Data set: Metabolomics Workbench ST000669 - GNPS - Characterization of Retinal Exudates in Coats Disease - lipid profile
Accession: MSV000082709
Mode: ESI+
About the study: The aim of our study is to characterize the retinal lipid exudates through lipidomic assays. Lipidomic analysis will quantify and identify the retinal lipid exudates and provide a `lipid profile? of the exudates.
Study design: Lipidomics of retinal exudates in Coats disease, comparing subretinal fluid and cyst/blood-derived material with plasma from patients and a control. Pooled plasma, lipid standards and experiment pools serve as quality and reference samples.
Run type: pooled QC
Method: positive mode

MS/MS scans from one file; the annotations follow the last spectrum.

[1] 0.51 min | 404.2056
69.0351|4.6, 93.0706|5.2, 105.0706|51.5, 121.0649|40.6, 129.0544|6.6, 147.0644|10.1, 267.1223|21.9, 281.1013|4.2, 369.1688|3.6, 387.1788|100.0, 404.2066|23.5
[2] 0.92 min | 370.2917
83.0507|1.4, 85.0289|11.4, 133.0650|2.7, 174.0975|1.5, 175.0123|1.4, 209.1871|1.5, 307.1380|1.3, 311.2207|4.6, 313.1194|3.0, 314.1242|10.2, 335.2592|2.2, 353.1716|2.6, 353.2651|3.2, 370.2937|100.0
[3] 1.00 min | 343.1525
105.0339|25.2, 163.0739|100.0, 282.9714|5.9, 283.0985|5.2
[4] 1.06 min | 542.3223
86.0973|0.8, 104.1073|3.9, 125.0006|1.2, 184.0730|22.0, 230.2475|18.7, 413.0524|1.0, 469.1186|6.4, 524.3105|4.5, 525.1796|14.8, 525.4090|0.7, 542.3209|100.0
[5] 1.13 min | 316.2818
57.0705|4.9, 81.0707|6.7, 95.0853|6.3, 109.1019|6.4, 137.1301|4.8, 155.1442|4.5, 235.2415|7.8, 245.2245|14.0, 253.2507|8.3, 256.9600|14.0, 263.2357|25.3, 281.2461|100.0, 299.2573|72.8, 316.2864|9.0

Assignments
1 (404.2056): Likely formula C22H26O6 ([M+NH4]+, ion C22H30NO6+).
Structure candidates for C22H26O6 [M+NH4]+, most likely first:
- Cc1ccc(C2OC3COC(c4ccc(C)cc4)OC3C(C(O)CO)O2)cc1: 0.47
- Cc1cccc(C2OC3COC(c4cccc(C)c4)OC3C(C(O)CO)O2)c1: 0.06
- Cc1ccccc1C1OC2COC(c3ccccc3C)OC2C(C(O)CO)O1: 0.05
- Cc1ccc(C2OCC(C3OC(c4ccc(C)cc4)OC3C(O)CO)O2)cc1: 0.04
- other: 0.38
Annotated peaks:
- m/z 404.2066 precursor
- m/z 387.1788 C22H27O6+ (loss of NH3)
- m/z 281.1013 C14H17O6+
- m/z 267.1223 C14H19O5+
- m/z 147.0644 C6H11O4+
- m/z 129.0544 C6H9O3+
- m/z 121.0649 C8H9O+
- m/z 105.0706 C8H9+
- m/z 93.0706 C7H9+
2 (370.2917): [M+H]+ of CAR 14:1, C21H39NO4 (rule-based lipid annotation).
Annotated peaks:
- m/z 370.2937 precursor
- m/z 335.2592 C21H35O3+ (loss of H2O + NH3)
- m/z 311.2207 C18H31O4+ (loss of C3H9N)
- m/z 133.0650 C9H9O+
- m/z 85.0289 C4H5O2+
3 (343.1525): Composition C20H23O5+; not identified further. This ion alone may not settle the call.
Annotated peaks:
- m/z 163.0739 C10H11O2+
- m/z 105.0339 C7H5O+
4 (542.3223): Lipid: LPC 20:5 (C28H48NO7P, [M+H]+). The chain is known only by its carbons and double bonds.
Annotated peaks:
- m/z 542.3209 precursor
- m/z 524.3105 C28H47NO6P+ (loss of H2O)
- m/z 230.2475 C14H32NO+
- m/z 184.0730 C5H15NO4P+
- m/z 125.0006 C2H6O4P+
- m/z 104.1073 C5H14NO+
5 (316.2818): Likely formula C18H34O3 ([M+NH4]+, ion C18H38NO3+). Likely class: Fatty Acyls.
Structure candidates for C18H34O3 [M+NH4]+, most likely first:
- 10-Oxooctadecanoic acid, CCCCCCCCC(=O)CCCCCCCCC(=O)O: 0.19
- FA 18:1+1O, CCCCCCCCC1OC1CCCCCCCC(=O)O: 0.13
- 9-Oxooctadecanoic acid, CCCCCCCCCC(=O)CCCCCCCC(=O)O: 0.10
- 8-oxo-octadecanoic acid, CCCCCCCCCCC(=O)CCCCCCC(=O)O: 0.03
- 12-Oxooctadecanoic acid, CCCCCCC(=O)CCCCCCCCCCC(=O)O: 0.03
- other: 0.52
Annotated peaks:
- m/z 316.2864 precursor
- m/z 299.2573 C18H35O3+ (loss of NH3)
- m/z 281.2461 C18H33O2+ (loss of H2O + NH3)
- m/z 263.2357 C18H31O+ (loss of 2 H2O + NH3)
- m/z 253.2507 C17H33O+ (loss of CH5NO2)
- m/z 245.2245 C18H29+ (loss of H9NO3)
- m/z 235.2415 C17H31+ (loss of CH7NO3)
- m/z 109.1019 C8H13+
- m/z 95.0853 C7H11+
- m/z 81.0707 C6H9+
- m/z 57.0705 C4H9+
